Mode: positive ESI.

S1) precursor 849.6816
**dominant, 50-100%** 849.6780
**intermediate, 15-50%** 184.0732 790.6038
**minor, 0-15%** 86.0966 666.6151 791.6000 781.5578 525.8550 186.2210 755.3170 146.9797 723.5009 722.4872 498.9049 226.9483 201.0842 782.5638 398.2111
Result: Composition C48H95N2NaO6P+; not identified further. Likely class: Sphingolipids.
Peaks: m/z 86.0966 C5H12N+; m/z 186.2210 C12H28N+; m/z 790.6038 C45H86NNaO6P+ (loss of C3H9N); m/z 791.6000 C44H85N2NaO6P+ (loss of C4H10); m/z 849.6780 C48H95N2NaO6P+ (precursor)

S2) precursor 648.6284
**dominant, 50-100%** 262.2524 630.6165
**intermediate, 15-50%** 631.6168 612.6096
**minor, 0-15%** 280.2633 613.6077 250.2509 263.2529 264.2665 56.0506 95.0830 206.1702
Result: Likely formula C42H81NO3 ([M+H]+, ion C42H82NO3+).
Peaks: m/z 250.2509 C17H32N+; m/z 262.2524 C18H32N+; m/z 264.2665 C18H34N+; m/z 280.2633 C18H34NO+; m/z 612.6096 C42H78NO+ (loss of 2 H2O); m/z 630.6165 C42H80NO2+ (loss of H2O)

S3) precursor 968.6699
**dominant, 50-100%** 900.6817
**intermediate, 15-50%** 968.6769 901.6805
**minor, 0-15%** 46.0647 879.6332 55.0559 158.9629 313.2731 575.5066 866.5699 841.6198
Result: No confident match or formula.

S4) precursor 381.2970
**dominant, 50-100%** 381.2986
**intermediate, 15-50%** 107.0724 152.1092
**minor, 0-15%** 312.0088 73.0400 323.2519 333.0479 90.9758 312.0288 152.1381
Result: No confident match or formula.

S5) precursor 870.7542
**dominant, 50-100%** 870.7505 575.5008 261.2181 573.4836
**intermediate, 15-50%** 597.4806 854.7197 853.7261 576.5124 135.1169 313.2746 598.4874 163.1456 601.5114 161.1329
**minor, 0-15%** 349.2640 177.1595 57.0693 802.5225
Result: Composition C55H100NO6+; not identified further. Likely class: Glycerolipids.
Peaks: m/z 57.0693 C4H9+; m/z 135.1169 C10H15+; m/z 161.1329 C12H17+; m/z 313.2746 C19H37O3+; m/z 573.4836 C37H65O4+; m/z 575.5008 C37H67O4+; m/z 576.5124 C37H68O4+•; m/z 853.7261 C55H97O6+ (loss of NH3); m/z 854.7197 C54H96NO6+ (loss of CH4); m/z 870.7505 C55H100NO6+ (precursor)

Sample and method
Organism: Homo sapiens
Instrument: 6545 Q-TOF LC/MS
Project: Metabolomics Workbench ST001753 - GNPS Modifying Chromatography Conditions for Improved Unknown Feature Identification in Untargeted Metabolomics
